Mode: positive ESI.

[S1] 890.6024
337.275	33
338.263	33
354.980	40
355.259	586	C24H35O2+
356.264	542
357.270	165
358.274	37
360.128	62	C15H22NO9+
363.342	32
373.274	45	C24H37O3+
374.274	115
375.268	48	C27H35O+
391.306	40
401.272	132
402.272	147
403.277	98
404.269	37
413.274	100	C19H41O9+
437.191	34
453.159	40
454.187	35
454.317	999	C25H44NO6+
455.162	70
455.322	991
455.870	37
456.053	31
456.321	585
457.310	139
458.192	43
459.274	491
460.276	46
469.336	34
478.229	34
502.264	56	C24H40NO10+
547.306	31
580.244	36
-> C50H84NO12+; most likely C25H40O6 as [2M+NH4]+. No structure assigned. Class: Steroids and steroid derivatives. This ion alone may not settle the call. Confidence 0.90. RT 19.5 min.

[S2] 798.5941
107.087	14
319.242	43	C24H31+
320.242	14
337.252	240	C24H33O+
338.256	130
339.264	23
355.263	685	C24H35O2+
356.266	316
357.274	119	C24H37O2+
358.279	23
373.273	411	C24H37O3+
374.277	164
375.284	70	C24H39O3+
376.291	11
391.284	999	C24H39O4+
392.286	444
393.289	68
408.310	803	C24H42NO4+
409.312	442	C21H45O7+
410.319	108
411.313	13
413.264	21
781.559	18
782.564	21
-> The ion is C48H80NO8+. This ion alone may not settle the call. Confidence 0.91. RT 18.3 min.

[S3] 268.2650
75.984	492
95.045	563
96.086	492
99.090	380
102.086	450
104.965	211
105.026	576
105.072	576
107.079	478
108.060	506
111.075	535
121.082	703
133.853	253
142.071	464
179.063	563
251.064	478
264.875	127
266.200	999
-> No confident match or formula. RT 18.8 min.

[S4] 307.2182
91.051	18
93.058	12
94.059	53
106.066	57	C7H8N+
115.054	98	C9H7+
117.070	107	C9H9+
118.065	50	C8H8N+
119.069	42
120.083	10
134.095	999	C9H12N+
135.098	114
143.070	32
158.094	59	C11H12N+
273.174	11
289.165	10
-> C21H27N2+; most likely C21H26N2 as [M+H]+. No structure assigned. Confidence 0.93. RT 18.0 min.

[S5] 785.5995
105.066	11
107.084	15
109.101	15
119.084	11
121.101	15
133.100	12
135.116	26
147.116	14
149.132	16
161.131	19
275.199	23
321.257	12
339.268	42	C24H35O+
340.270	16
357.279	999	C24H37O2+
358.281	450
359.285	61
375.288	168	C24H39O3+
376.292	74
377.297	11
393.297	11
785.591	11	precursor
-> The ion is C48H81O8+. Class: Steroids and steroid derivatives. Confidence 1.00. RT 19.8 min.
Possible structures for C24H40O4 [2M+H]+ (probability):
ChenoDeoxyCholic acid, CC(CCC(=O)O)C1CCC2C3C(O)CC4CC(O)CCC4(C)C3CCC12C, p=0.30
Hyodeoxycholic acid, CC(CCC(=O)O)C1CCC2C3CC(O)C4CC(O)CCC4(C)C3CCC12C, p=0.06
something else, p=0.64

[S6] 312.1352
91.050	36
105.067	24
107.076	14
109.099	13
115.047	16
119.080	11
121.092	23
131.079	18
140.049	91	C10H6N+
167.060	80	C11H7N2+
185.069	22
266.129	999	C16H16N3O+ (CH2O2 lost)
267.130	168
275.201	51
276.201	19
277.210	18
293.200	15
295.059	202
295.222	13
296.062	30
298.047	11
312.134	320	precursor
-> C17H18N3O3+; most likely C17H17N3O3 as [M+H]+. No structure assigned. Confidence 0.99. RT 18.4 min.
Possible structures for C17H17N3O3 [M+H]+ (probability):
CC(C)C(NC(=O)c1cc2c(cn1)[nH]c1ccccc12)C(=O)O, p=0.46
something else, p=0.54

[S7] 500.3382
110.060	999	C6H8NO+
111.063	56
112.057	13
446.300	21
464.318	47
482.325	69	C30H44NO4+ (H2O lost)
483.329	15
500.335	719	precursor
-> C30H46NO5+; most likely C30H45NO5 as [M+H]+. No structure assigned. Class: Steroids and steroid derivatives. Confidence 0.99. RT 18.4 min.

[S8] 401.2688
91.047	14
93.065	12
95.084	18
103.053	18
105.068	55	C8H9+
106.071	16
107.081	43
119.084	57	C9H11+
131.090	17
133.098	19
287.200	13
293.216	11
295.214	12
299.191	14
313.224	11
319.239	39
337.251	62	C24H33O+ (CH2O2 + H2O lost)
355.261	999	C24H35O2+ (CH2O2 lost)
356.265	268
357.272	22
401.273	116
-> The ion is C25H37O4+. Confidence 1.00. RT 19.5 min.
Possible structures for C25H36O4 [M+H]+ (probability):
Asperterpenoid B, CC(C)C1CCC2(C)CCC3(C(=O)O)CC4=C(C(=O)O)CCC4C4(C)CC4C3C12, p=0.14
something else, p=0.86

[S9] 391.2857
95.081	26
105.066	75
106.071	16
107.084	31
109.103	19
117.068	27
119.086	30
121.101	18
123.071	13
131.083	25
133.097	20
143.085	15
145.097	18
147.113	22
247.173	14
261.174	19
273.181	27
277.179	15
295.218	25
309.259	24
319.239	85	C24H31+ (H8O4 lost)
320.232	36
327.261	25
337.251	436	C24H33O+ (3 H2O lost)
338.251	99
339.262	21
354.970	14
355.263	999	C24H35O2+ (2 H2O lost)
356.263	276
357.267	44
361.193	14
363.206	13
373.269	232	C24H37O3+ (H2O lost)
374.280	52
375.199	17
376.208	16
-> The ion is C24H39O4+. Confidence 1.00. RT 18.2 min.

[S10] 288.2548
88.070	33
95.082	27
106.086	999	C4H12NO2+
107.090	56
109.100	17
227.198	13
270.241	133	C16H32NO2+ (H2O lost)
271.248	18
288.251	156	precursor
-> Formula C16H33NO3 ([M+H]+), rings plus double bonds: 1. No structure assigned. RT 19.7 min.

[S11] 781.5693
95.082	10
105.070	17
107.085	11
109.097	20
121.096	16
135.111	13
261.186	14
309.252	16
319.246	41	C17H35O5+
320.245	14
321.262	11
337.251	215	C24H33O+
338.254	77
339.265	42	C24H35O+
355.261	405	C24H35O2+
356.264	169
357.276	331	C24H37O2+
358.278	58
373.273	559	C24H37O3+
374.016	10
374.274	169
375.288	135	C24H39O3+
376.293	23
391.283	999	C24H39O4+
392.287	321
393.283	46	C20H41O7+
471.290	12
-> The ion is C48H77O8+. Class: Steroids and steroid derivatives. Confidence 1.00. RT 18.3 min.
Possible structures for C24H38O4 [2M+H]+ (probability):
3a,7k-chenodeoxy-cholic-acid, CC(CCC(=O)O)C1CCC2C3C(=O)CC4CC(O)CCC4(C)C3CCC12C, p=0.30
3beta-Hydroxy-11-oxo-5beta-cholan-24-oic Acid, CC(CCC(=O)O)C1CCC2C3CCC4CC(O)CCC4(C)C3C(=O)CC12C, p=0.16
CC(CCC(=O)O)C1CCC2C3CC(=O)C4CC(O)CCC4(C)C3CCC12C, p=0.12
12alpha-hydroxy-3-oxo-5beta-cholan-24-oate, CC(CCC(=O)O)C1CCC2C3CCC4CC(=O)CCC4(C)C3CC(O)C12C, p=0.05
something else, p=0.37

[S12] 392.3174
91.050	23
93.064	12
95.082	35
100.073	32
105.068	88	C8H9+
107.085	72	C8H11+
109.099	46
119.085	64	C9H11+
121.100	36
131.086	19
133.100	31
135.116	22
145.101	17
147.113	12
297.237	10
321.256	135	C24H33+ (H9NO3 lost)
322.257	46
338.280	13
339.267	324	C24H35O+ (2 H2O + NH3 lost)
340.271	75
356.294	999	C24H38NO+ (2 H2O lost)
357.298	260
358.301	25
374.302	19
-> C24H42NO3+; most likely C24H41NO3 as [M+H]+. No structure assigned. Confidence 0.98. RT 17.7 min.
Possible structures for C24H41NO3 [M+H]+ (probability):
CC(CCC(N)=O)C1CCC2C3CCC4CC(O)CCC4(C)C3CC(O)C12C, p=0.24
CC(CCC(N)=O)C1CCC2C3C(O)CC4CC(O)CCC4(C)C3CCC12C, p=0.11
CC(CCC(N)=O)C1CCC2C3CC(O)C4CC(O)CCC4(C)C3CCC12C (in silico), p=0.04
something else, p=0.61

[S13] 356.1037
105.069	28
109.100	16
119.079	24
129.075	18
131.082	21
133.097	15
254.085	32
255.091	100	C18H11N2+
256.086	47	C17H10N3+
261.149	15
265.078	26
266.081	19
280.093	34
281.096	194
282.100	371	C19H12N3+ (C2H2O3 lost)
283.099	72
291.090	26
292.082	57
303.235	17
309.088	51
310.098	701	C20H12N3O+ (CH2O2 lost)
311.100	221
316.739	23
319.184	18
327.220	15
328.105	390	C20H14N3O2+ (CO lost)
329.109	51
330.114	16
331.208	26
337.107	20
337.284	18
338.089	153	C21H12N3O2+ (H2O lost)
338.345	14
339.096	60
354.300	61
356.104	999	precursor
-> C21H14N3O3+; most likely C21H13N3O3 as [M+H]+. No structure assigned. Confidence 0.94. RT 19.0 min.
Possible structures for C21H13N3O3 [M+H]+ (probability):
O=C(O)c1cc2c([nH]c3ccccc32)c(=O)c(-c2c[nH]c3ccccc23)n1, p=0.33
Pityriacitrin B, O=C(O)c1cc2c([nH]c3ccccc32)c(C(=O)c2c[nH]c3ccccc23)n1, p=0.04
something else, p=0.63

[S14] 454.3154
105.069	39
107.082	31
109.099	16
119.084	30
121.102	12
131.081	10
133.104	11
145.102	13
319.241	14
337.253	45	C24H33O+
355.263	999	C24H35O2+ (CH9NO4 lost)
356.265	245
357.270	38
373.273	132	C24H37O3+ (CH7NO3 lost)
374.280	27
401.267	387	C25H37O4+ (2 H2O + NH3 lost)
402.272	108
403.269	19
419.278	14
452.285	12
454.315	114	precursor
-> C25H44NO6+; most likely C25H40O6 as [M+NH4]+. No structure assigned. Class: Steroids and steroid derivatives. Confidence 0.98. RT 19.4 min.
Possible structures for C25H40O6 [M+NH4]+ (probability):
CC(CCC(=O)O)C1CCC2C3C(O)CC4CC(OC=O)CCC4(C)C3CC(O)C12C (in silico), p=0.08
CC(CC(C(=O)O)C(=O)O)C1CCC2C3CCC4CC(O)CCC4(C)C3CC(O)C12C, p=0.06
something else, p=0.86

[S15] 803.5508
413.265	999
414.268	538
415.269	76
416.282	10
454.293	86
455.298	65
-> The ion is C48H76NaO8+. Class: Steroids and steroid derivatives. Confidence 1.00. RT 18.7 min.
Possible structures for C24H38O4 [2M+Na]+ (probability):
12-Ketolithocholic acid, CC(CCC(=O)O)C1CCC2C3CCC4CC(O)CCC4(C)C3CC(=O)C12C, p=0.30
3a,7k-chenodeoxy-cholic-acid, CC(CCC(=O)O)C1CCC2C3C(=O)CC4CC(O)CCC4(C)C3CCC12C, p=0.07
CC(CCC(=O)O)C1CCC2C3CC(=O)C4CC(O)CCC4(C)C3CCC12C, p=0.04
7beta-Hydroxy-12-oxo-5beta-cholan-24-oic Acid, CC(CCC(=O)O)C1CCC2C3C(O)CC4CCCCC4(C)C3CC(=O)C12C, p=0.04
something else, p=0.55

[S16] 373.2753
91.049	76
105.068	72
107.084	123	C8H11+
109.099	49
119.083	81
121.095	38
125.040	18
133.093	21
174.135	21
277.193	51	C21H25+ (C3H12O3 lost)
284.126	30
286.132	23
287.195	46
295.193	18
296.776	19
299.180	31
301.161	38
309.243	32
311.265	30
315.177	28
319.237	59
321.262	35
331.205	45
337.251	394	C24H33O+ (2 H2O lost)
338.254	109
339.259	117
340.228	24
347.242	19
349.741	24
354.235	19
355.264	999	C24H35O2+ (H2O lost)
356.264	257
357.283	212
358.276	40
371.248	43
373.271	133	precursor
-> The ion is C24H37O3+. Possibly formed in the source. Confidence 0.98. RT 18.3 min.

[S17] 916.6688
257.185	14
297.238	19
304.191	17
305.181	13
321.252	29
322.269	35
339.265	62
340.269	58
341.288	13
397.278	15
413.323	13
414.298	524	C26H40NO3+
415.304	576	C23H43O6+
416.132	12
416.304	241	C28H38N3+
417.305	36
432.317	58
433.311	67
434.301	37
450.319	454
451.323	500	C23H47O8+
452.325	210
453.328	31
454.294	28
468.366	14
469.246	19
469.339	27
470.285	409
471.276	83
472.304	999	C28H42NO5+
473.306	29
541.210	14
900.650	55
901.645	240
902.654	130
903.672	29
-> The ion is C52H90N3O10+. This ion alone may not settle the call. Confidence 0.94. RT 17.3 min.

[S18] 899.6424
266.171	11
278.174	17
304.180	10
306.194	11
318.219	19
320.214	24
321.250	67
322.264	32
323.250	12
333.219	10
339.267	121	C24H35O+
340.270	106
341.270	33
358.279	11
414.300	566	C26H40NO3+
415.302	690	C23H43O6+
416.306	259
417.303	41
432.308	158	C26H42NO4+
433.315	259
434.314	102
435.307	19
450.320	769	C26H44NO5+
450.857	10
450.988	13
451.323	999
452.083	11
452.328	448
453.221	12
453.329	80
-> The ion is C52H87N2O10+. Class: Steroids and steroid derivatives. Confidence 1.00. RT 17.3 min.

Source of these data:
Instrument: micrOTOF-Q II
Preparation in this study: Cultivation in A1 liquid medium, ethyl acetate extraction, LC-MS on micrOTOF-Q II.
Extract: ethyl acetate
Method: micrOTOF-Q II
Medium: A1 liquid medium
Run type: medium control
Material: bacterial culture extract
Data set: Marine Bacteria from Sao / Brazil
MassIVE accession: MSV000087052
